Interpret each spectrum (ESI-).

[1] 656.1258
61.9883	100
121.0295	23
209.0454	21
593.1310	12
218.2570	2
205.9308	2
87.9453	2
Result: The ion is best explained as C30H26NO16-. Collision energy 27.5.
Assigned peaks: m/z 121.0295 C7H5O2-; m/z 209.0454 C10H9O5-

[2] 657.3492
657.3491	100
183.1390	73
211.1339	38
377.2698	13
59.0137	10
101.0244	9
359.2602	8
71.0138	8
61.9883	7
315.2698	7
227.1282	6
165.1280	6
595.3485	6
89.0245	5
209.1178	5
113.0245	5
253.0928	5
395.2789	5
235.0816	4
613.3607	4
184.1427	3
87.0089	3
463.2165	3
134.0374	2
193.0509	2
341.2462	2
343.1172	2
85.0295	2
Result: Likely formula C33H54O13 ([M-H]-, ion C33H53O13-). Collision energy 27.5.
Assigned peaks: m/z 59.0137 C2H3O2-; m/z 71.0138 C3H3O2-; m/z 89.0245 C3H5O3-; m/z 101.0244 C4H5O3-; m/z 113.0245 C5H5O3-; m/z 165.1280 C11H17O-; m/z 183.1390 C11H19O2-; m/z 209.1178 C12H17O3-; m/z 211.1339 C12H19O3-; m/z 253.0928 C9H17O8-; m/z 315.2698 C22H35O-; m/z 359.2602 C23H35O3-; m/z 377.2698 C23H37O4-; m/z 595.3485 C32H51O10- (CH2O3 lost); m/z 613.3607 C32H53O11- (CO2 lost); m/z 657.3491 C33H53O13- (precursor)

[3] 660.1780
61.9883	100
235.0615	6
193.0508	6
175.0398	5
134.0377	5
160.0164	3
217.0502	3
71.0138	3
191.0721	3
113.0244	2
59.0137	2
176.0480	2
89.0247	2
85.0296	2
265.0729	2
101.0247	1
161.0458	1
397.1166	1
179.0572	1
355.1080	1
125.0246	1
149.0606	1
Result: Formula only (level 4): ion C27H34NO18-; adduct uncertain. Collision energy 27.5.
Assigned peaks: m/z 175.0398 C10H7O3-; m/z 193.0508 C10H9O4-; m/z 235.0615 C12H11O5-

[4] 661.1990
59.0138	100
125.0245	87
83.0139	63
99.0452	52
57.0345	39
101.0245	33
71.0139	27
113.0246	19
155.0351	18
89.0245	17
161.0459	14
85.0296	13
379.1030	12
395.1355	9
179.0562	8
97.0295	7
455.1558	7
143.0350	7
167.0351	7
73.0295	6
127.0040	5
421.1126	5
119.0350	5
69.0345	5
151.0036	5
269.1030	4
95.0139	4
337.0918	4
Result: Best ion formula, uncertain: C28H37O18-. Collision energy 27.5.
Assigned peaks: m/z 57.0345 C3H5O-; m/z 59.0138 C2H3O2-; m/z 69.0345 C4H5O-; m/z 71.0139 C3H3O2-; m/z 73.0295 C3H5O2-; m/z 83.0139 C4H3O2-; m/z 85.0296 C4H5O2-; m/z 89.0245 C3H5O3-; m/z 97.0295 C5H5O2-; m/z 99.0452 C5H7O2-; m/z 101.0245 C4H5O3-; m/z 113.0246 C5H5O3-; m/z 119.0350 C4H7O4-; m/z 125.0245 C6H5O3-; m/z 127.0040 C5H3O4-; m/z 143.0350 C6H7O4-; m/z 155.0351 C7H7O4-; m/z 161.0459 C6H9O5-; m/z 167.0351 C8H7O4-; m/z 179.0562 C6H11O6-; m/z 379.1030 C18H19O9-; m/z 395.1355 C19H23O9-; m/z 455.1558 C21H27O11-

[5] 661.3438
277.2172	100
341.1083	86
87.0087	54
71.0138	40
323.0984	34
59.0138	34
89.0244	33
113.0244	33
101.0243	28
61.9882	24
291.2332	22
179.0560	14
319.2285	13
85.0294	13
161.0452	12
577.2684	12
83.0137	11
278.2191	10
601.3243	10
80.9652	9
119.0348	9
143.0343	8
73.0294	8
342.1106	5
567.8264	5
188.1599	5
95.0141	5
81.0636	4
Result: Composition C32H53O14-; not identified further. Collision energy 27.5.
Assigned peaks: m/z 59.0138 C2H3O2-; m/z 71.0138 C3H3O2-; m/z 73.0294 C3H5O2-; m/z 83.0137 C4H3O2-; m/z 85.0294 C4H5O2-; m/z 87.0087 C3H3O3-; m/z 89.0244 C3H5O3-; m/z 95.0141 C5H3O2-; m/z 101.0243 C4H5O3-; m/z 113.0244 C5H5O3-; m/z 119.0348 C4H7O4-; m/z 143.0343 C6H7O4-; m/z 161.0452 C6H9O5-; m/z 179.0560 C6H11O6-; m/z 277.2172 C18H29O2-; m/z 291.2332 C19H31O2-; m/z 319.2285 C20H31O3-; m/z 323.0984 C12H19O10-; m/z 601.3243 C30H49O12- (C2H4O2 lost)

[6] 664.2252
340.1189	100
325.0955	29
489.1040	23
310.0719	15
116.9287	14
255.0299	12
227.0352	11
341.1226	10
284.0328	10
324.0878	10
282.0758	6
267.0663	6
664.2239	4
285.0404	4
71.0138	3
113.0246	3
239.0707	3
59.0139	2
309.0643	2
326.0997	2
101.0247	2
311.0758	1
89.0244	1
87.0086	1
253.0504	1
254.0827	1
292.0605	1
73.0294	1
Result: Likely formula C31H39NO15 ([M-H]-, ion C31H38NO15-). Collision energy 27.5.
Assigned peaks: m/z 227.0352 C13H7O4-; m/z 267.0663 C16H11O4-; m/z 285.0404 C15H9O6-; m/z 310.0719 C17H12NO5-; m/z 324.0878 C18H14NO5-; m/z 325.0955 C18H15NO5-•; m/z 340.1189 C19H18NO5-; m/z 489.1040 C23H21O12-; m/z 664.2239 C31H38NO15- (precursor)

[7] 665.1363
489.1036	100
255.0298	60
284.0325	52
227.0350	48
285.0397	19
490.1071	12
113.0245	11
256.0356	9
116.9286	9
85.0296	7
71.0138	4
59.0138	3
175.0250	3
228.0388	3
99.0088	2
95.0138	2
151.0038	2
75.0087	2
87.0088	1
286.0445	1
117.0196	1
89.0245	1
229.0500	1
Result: Likely formula C29H30O18 ([M-H]-, ion C29H29O18-). Collision energy 27.5.
Assigned peaks: m/z 71.0138 C3H3O2-; m/z 85.0296 C4H5O2-; m/z 113.0245 C5H5O3-; m/z 227.0350 C13H7O4-; m/z 284.0325 C15H8O6-•; m/z 489.1036 C23H21O12-
Chance of each structure for C29H30O18 [M-H]-: CC(=O)OCC1OC(Oc2c(-c3ccc(O)cc3)oc3cc(OC4OC(C(=O)O)C(O)C(O)C4O)cc(O)c3c2=O)C(O)C(O)C1O (in silico), p=0.18; not listed, p=0.82

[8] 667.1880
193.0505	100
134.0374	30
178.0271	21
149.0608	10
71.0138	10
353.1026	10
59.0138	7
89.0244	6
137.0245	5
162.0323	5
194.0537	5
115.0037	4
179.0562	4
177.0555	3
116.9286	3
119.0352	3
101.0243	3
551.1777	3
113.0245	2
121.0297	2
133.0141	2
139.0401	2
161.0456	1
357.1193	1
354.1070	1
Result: Likely formula C30H36O17 ([M-H]-, ion C30H35O17-). Collision energy 27.5.
Assigned peaks: m/z 59.0138 C2H3O2-; m/z 71.0138 C3H3O2-; m/z 89.0244 C3H5O3-; m/z 115.0037 C4H3O4-; m/z 134.0374 C8H6O2-•; m/z 137.0245 C7H5O3-; m/z 149.0608 C9H9O2-; m/z 178.0271 C9H6O4-•; m/z 179.0562 C6H11O6-; m/z 193.0505 C10H9O4-; m/z 353.1026 C20H17O6-

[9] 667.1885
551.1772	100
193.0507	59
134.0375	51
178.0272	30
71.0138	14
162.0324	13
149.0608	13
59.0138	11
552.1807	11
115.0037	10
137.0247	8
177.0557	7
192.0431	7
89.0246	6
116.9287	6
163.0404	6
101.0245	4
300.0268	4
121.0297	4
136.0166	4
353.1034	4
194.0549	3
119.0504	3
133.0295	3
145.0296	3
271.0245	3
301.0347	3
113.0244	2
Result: Likely formula C30H36O17 ([M-H]-, ion C30H35O17-). Collision energy 27.5.
Assigned peaks: m/z 59.0138 C2H3O2-; m/z 71.0138 C3H3O2-; m/z 89.0246 C3H5O3-; m/z 101.0245 C4H5O3-; m/z 115.0037 C4H3O4-; m/z 134.0375 C8H6O2-•; m/z 137.0247 C7H5O3-; m/z 149.0608 C9H9O2-; m/z 162.0324 C9H6O3-•; m/z 163.0404 C9H7O3-; m/z 177.0557 C10H9O3-; m/z 178.0272 C9H6O4-•; m/z 193.0507 C10H9O4-; m/z 551.1772 C26H31O13-

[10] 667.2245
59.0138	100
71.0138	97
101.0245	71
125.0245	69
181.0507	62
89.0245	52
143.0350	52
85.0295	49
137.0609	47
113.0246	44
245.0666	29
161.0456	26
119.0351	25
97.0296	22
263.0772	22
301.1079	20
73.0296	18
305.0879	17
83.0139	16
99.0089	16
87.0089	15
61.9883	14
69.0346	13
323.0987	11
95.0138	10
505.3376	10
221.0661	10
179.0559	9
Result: Composition C31H39O16-; not identified further. Collision energy 27.5.
Assigned peaks: m/z 59.0138 C2H3O2-; m/z 69.0346 C4H5O-; m/z 71.0138 C3H3O2-; m/z 73.0296 C3H5O2-; m/z 83.0139 C4H3O2-; m/z 85.0295 C4H5O2-; m/z 87.0089 C3H3O3-; m/z 89.0245 C3H5O3-; m/z 95.0138 C5H3O2-; m/z 97.0296 C5H5O2-; m/z 99.0089 C4H3O3-; m/z 101.0245 C4H5O3-; m/z 113.0246 C5H5O3-; m/z 119.0351 C4H7O4-; m/z 125.0245 C6H5O3-; m/z 137.0609 C8H9O2-; m/z 143.0350 C6H7O4-; m/z 161.0456 C6H9O5-; m/z 179.0559 C6H11O6-; m/z 181.0507 C9H9O4-; m/z 221.0661 C8H13O7-; m/z 245.0666 C10H13O7-; m/z 263.0772 C10H15O8-; m/z 301.1079 C17H17O5-; m/z 305.0879 C12H17O9-; m/z 323.0987 C12H19O10-

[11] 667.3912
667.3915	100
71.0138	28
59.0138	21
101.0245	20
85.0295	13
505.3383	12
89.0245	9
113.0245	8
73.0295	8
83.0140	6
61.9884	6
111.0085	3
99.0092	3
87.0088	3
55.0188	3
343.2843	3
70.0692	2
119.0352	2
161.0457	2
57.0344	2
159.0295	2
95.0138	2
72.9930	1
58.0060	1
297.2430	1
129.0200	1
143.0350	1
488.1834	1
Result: Composition C32H59O14-; not identified further. Collision energy 27.5.
Assigned peaks: m/z 55.0188 C3H3O-; m/z 57.0344 C3H5O-; m/z 59.0138 C2H3O2-; m/z 71.0138 C3H3O2-; m/z 72.9930 C2HO3-; m/z 73.0295 C3H5O2-; m/z 83.0140 C4H3O2-; m/z 85.0295 C4H5O2-; m/z 87.0088 C3H3O3-; m/z 89.0245 C3H5O3-; m/z 95.0138 C5H3O2-; m/z 99.0092 C4H3O3-; m/z 101.0245 C4H5O3-; m/z 111.0085 C5H3O3-; m/z 113.0245 C5H5O3-; m/z 119.0352 C4H7O4-; m/z 159.0295 C6H7O5-; m/z 161.0457 C6H9O5-; m/z 505.3383 C26H49O9-; m/z 667.3915 C32H59O14- (precursor)

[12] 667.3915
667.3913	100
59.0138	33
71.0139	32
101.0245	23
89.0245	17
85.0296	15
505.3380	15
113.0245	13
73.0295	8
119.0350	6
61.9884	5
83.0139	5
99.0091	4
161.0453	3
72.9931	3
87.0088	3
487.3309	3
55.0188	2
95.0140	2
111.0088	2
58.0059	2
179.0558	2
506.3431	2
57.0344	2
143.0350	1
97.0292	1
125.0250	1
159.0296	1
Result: Composition C32H59O14-; not identified further. Collision energy 27.5.
Assigned peaks: m/z 55.0188 C3H3O-; m/z 57.0344 C3H5O-; m/z 59.0138 C2H3O2-; m/z 71.0139 C3H3O2-; m/z 72.9931 C2HO3-; m/z 73.0295 C3H5O2-; m/z 83.0139 C4H3O2-; m/z 85.0296 C4H5O2-; m/z 87.0088 C3H3O3-; m/z 89.0245 C3H5O3-; m/z 95.0140 C5H3O2-; m/z 99.0091 C4H3O3-; m/z 101.0245 C4H5O3-; m/z 111.0088 C5H3O3-; m/z 113.0245 C5H5O3-; m/z 119.0350 C4H7O4-; m/z 143.0350 C6H7O4-; m/z 161.0453 C6H9O5-; m/z 179.0558 C6H11O6-; m/z 505.3380 C26H49O9-; m/z 667.3913 C32H59O14- (precursor)

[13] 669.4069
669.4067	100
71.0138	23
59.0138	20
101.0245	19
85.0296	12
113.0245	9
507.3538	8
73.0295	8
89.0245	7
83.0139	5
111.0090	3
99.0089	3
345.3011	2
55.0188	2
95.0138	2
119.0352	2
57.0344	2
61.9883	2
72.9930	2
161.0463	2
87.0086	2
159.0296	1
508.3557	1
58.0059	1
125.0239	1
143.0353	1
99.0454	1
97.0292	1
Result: Composition C32H61O14-; not identified further. Collision energy 27.5.
Assigned peaks: m/z 55.0188 C3H3O-; m/z 57.0344 C3H5O-; m/z 59.0138 C2H3O2-; m/z 71.0138 C3H3O2-; m/z 72.9930 C2HO3-; m/z 73.0295 C3H5O2-; m/z 83.0139 C4H3O2-; m/z 85.0296 C4H5O2-; m/z 87.0086 C3H3O3-; m/z 89.0245 C3H5O3-; m/z 95.0138 C5H3O2-; m/z 99.0089 C4H3O3-; m/z 101.0245 C4H5O3-; m/z 111.0090 C5H3O3-; m/z 113.0245 C5H5O3-; m/z 119.0352 C4H7O4-; m/z 159.0296 C6H7O5-; m/z 161.0463 C6H9O5-; m/z 345.3011 C20H41O4-; m/z 507.3538 C26H51O9-; m/z 669.4067 C32H61O14- (precursor)

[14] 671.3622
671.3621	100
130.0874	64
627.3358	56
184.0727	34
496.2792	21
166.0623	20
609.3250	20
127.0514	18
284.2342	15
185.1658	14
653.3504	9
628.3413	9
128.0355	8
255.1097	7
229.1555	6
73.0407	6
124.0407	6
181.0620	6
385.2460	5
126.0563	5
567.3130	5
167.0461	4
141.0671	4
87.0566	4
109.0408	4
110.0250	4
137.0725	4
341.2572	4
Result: Ion C34H49ClFN8O3-; neutral C34H50ClFN8O3, RDBE 13; structure open. Collision energy 27.5.
Assigned peaks: m/z 73.0407 C2H5N2O-; m/z 87.0566 C3H7N2O-; m/z 109.0408 C5H5N2O-; m/z 110.0250 C5H4NO2-; m/z 127.0514 C5H7N2O2-; m/z 128.0355 C5H6NO3-; m/z 130.0874 C6H12NO2-; m/z 185.1658 C10H21N2O-; m/z 284.2342 C15H30N3O2-; m/z 341.2572 C17H33N4O3-; m/z 385.2460 C13H34ClN8O3-; m/z 609.3250 C32H43ClFN8O- (C2H6O2 lost); m/z 627.3358 C32H45ClFN8O2- (C2H4O lost); m/z 653.3504 C34H47ClFN8O2- (H2O lost); m/z 671.3621 C34H49ClFN8O3- (precursor)

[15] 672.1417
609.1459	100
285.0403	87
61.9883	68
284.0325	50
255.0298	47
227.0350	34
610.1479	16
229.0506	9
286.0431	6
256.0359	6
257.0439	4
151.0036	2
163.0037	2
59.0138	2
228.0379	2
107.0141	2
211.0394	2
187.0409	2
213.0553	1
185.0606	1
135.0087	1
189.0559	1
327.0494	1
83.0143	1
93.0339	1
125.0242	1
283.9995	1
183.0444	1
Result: Unassigned. Collision energy 27.5.

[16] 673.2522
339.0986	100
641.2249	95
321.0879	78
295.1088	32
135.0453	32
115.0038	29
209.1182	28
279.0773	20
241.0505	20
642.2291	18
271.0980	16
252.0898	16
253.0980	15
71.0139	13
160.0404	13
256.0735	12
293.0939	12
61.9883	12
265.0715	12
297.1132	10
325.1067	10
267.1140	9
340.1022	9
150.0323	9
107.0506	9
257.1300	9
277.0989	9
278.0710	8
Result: Precursor ion composition C23H44ClF2N4O14-; no structure assigned. Collision energy 27.5.
Assigned peaks: m/z 71.0139 C3H3O2-; m/z 115.0038 C4H3O4-; m/z 160.0404 C9H6NO2-; m/z 252.0898 C9H15FNO6-; m/z 253.0980 C15H13N2O2-; m/z 257.1300 C15H17N2O2-; m/z 267.1140 C16H15N2O2-; m/z 295.1088 C17H15N2O3-; m/z 641.2249 C22H40ClF2N4O13- (CH4O lost)

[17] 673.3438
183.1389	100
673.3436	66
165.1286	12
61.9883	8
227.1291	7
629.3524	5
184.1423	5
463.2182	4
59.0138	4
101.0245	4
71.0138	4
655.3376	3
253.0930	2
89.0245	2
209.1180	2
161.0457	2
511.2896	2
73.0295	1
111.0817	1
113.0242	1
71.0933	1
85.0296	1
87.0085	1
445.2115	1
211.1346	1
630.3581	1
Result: Likely formula C33H54O14 ([M-H]-, ion C33H53O14-). Collision energy 27.5.
Assigned peaks: m/z 59.0138 C2H3O2-; m/z 165.1286 C11H17O-; m/z 183.1389 C11H19O2-; m/z 227.1291 C12H19O4-; m/z 463.2182 C21H35O11-; m/z 673.3436 C33H53O14- (precursor)

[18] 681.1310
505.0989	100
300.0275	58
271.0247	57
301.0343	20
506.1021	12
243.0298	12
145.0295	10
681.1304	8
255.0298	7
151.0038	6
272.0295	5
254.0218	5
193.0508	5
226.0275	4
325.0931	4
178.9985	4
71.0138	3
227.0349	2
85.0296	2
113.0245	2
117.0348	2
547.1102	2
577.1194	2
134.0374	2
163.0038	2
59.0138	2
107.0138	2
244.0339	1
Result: Likely formula C29H30O19 ([M-H]-, ion C29H29O19-). Collision energy 27.5.
Assigned peaks: m/z 145.0295 C9H5O2-; m/z 193.0508 C10H9O4-; m/z 243.0298 C13H7O5-; m/z 300.0275 C15H8O7-•; m/z 505.0989 C23H21O13-; m/z 681.1304 C29H29O19- (precursor)
Chance of each structure for C29H30O19 [M-H]-: CC(=O)OCC1OC(Oc2c(-c3ccc(O)c(OC4OC(C(=O)O)C(O)C(O)C4O)c3)oc3cc(O)cc(O)c3c2=O)C(O)C(O)C1O (in silico), p=0.11; CC(=O)OCC1OC(Oc2c(-c3ccc(O)c(O)c3)oc3cc(OC4OC(C(=O)O)C(O)C(O)C4O)cc(O)c3c2=O)C(O)C(O)C1O (in silico), p=0.04; not listed, p=0.85

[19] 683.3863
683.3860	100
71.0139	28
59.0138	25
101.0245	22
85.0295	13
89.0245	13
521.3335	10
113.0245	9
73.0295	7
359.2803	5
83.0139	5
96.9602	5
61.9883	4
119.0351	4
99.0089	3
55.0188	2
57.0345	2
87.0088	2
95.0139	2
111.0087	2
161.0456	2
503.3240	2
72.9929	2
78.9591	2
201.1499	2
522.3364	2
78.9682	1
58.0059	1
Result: Composition C32H59O15-; not identified further. Collision energy 27.5.
Assigned peaks: m/z 55.0188 C3H3O-; m/z 57.0345 C3H5O-; m/z 59.0138 C2H3O2-; m/z 71.0139 C3H3O2-; m/z 72.9929 C2HO3-; m/z 73.0295 C3H5O2-; m/z 83.0139 C4H3O2-; m/z 85.0295 C4H5O2-; m/z 87.0088 C3H3O3-; m/z 89.0245 C3H5O3-; m/z 95.0139 C5H3O2-; m/z 99.0089 C4H3O3-; m/z 101.0245 C4H5O3-; m/z 111.0087 C5H3O3-; m/z 113.0245 C5H5O3-; m/z 119.0351 C4H7O4-; m/z 161.0456 C6H9O5-; m/z 201.1499 C11H21O3-; m/z 359.2803 C20H39O5-; m/z 503.3240 C26H47O9-; m/z 521.3335 C26H49O10-; m/z 683.3860 C32H59O15- (precursor)

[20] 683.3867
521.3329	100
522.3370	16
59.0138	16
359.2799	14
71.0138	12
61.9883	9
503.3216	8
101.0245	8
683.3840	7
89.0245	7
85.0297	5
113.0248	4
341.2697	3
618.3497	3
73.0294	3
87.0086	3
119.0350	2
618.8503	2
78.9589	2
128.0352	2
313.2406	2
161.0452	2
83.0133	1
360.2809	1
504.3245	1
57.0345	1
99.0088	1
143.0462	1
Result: Likely formula C32H60O15 ([M-H]-, ion C32H59O15-). Collision energy 27.5.
Assigned peaks: m/z 59.0138 C2H3O2-; m/z 71.0138 C3H3O2-; m/z 85.0297 C4H5O2-; m/z 89.0245 C3H5O3-; m/z 101.0245 C4H5O3-; m/z 113.0248 C5H5O3-; m/z 359.2799 C20H39O5-; m/z 521.3329 C26H49O10-; m/z 683.3840 C32H59O15- (precursor)

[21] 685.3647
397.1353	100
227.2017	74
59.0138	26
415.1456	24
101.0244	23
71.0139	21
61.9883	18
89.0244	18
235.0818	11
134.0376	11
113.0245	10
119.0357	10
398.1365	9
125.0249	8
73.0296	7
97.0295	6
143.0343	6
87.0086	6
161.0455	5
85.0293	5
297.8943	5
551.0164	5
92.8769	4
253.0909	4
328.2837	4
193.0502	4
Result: Composition C31H57O16-; not identified further. Collision energy 27.5.
Assigned peaks: m/z 59.0138 C2H3O2-; m/z 71.0139 C3H3O2-; m/z 73.0296 C3H5O2-; m/z 85.0293 C4H5O2-; m/z 87.0086 C3H3O3-; m/z 89.0244 C3H5O3-; m/z 97.0295 C5H5O2-; m/z 101.0244 C4H5O3-; m/z 113.0245 C5H5O3-; m/z 119.0357 C4H7O4-; m/z 125.0249 C6H5O3-; m/z 134.0376 C8H6O2-•; m/z 143.0343 C6H7O4-; m/z 161.0455 C6H9O5-; m/z 227.2017 C14H27O2-; m/z 235.0818 C9H15O7-; m/z 397.1353 C15H25O12-; m/z 415.1456 C15H27O13-

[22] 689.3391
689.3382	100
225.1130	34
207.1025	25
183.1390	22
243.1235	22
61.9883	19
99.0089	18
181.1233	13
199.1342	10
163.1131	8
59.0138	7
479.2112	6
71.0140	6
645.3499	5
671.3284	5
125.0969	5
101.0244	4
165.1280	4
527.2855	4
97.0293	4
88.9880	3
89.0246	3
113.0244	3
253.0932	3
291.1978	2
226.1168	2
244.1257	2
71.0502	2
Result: Composition C33H53O15-; not identified further. Collision energy 27.5.
Assigned peaks: m/z 59.0138 C2H3O2-; m/z 71.0140 C3H3O2-; m/z 71.0502 C4H7O-; m/z 88.9880 C2HO4-; m/z 89.0246 C3H5O3-; m/z 97.0293 C5H5O2-; m/z 99.0089 C4H3O3-; m/z 101.0244 C4H5O3-; m/z 113.0244 C5H5O3-; m/z 125.0969 C8H13O-; m/z 163.1131 C11H15O-; m/z 165.1280 C11H17O-; m/z 181.1233 C11H17O2-; m/z 183.1390 C11H19O2-; m/z 199.1342 C11H19O3-; m/z 207.1025 C12H15O3-; m/z 225.1130 C12H17O4-; m/z 243.1235 C12H19O5-; m/z 253.0932 C9H17O8-; m/z 291.1978 C18H27O3-; m/z 527.2855 C27H43O10-; m/z 645.3499 C32H53O13- (CO2 lost); m/z 671.3284 C33H51O14- (H2O lost); m/z 689.3382 C33H53O15- (precursor)

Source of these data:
Study organism: Allium macrostemon
Instrument: Q Exactive
Study: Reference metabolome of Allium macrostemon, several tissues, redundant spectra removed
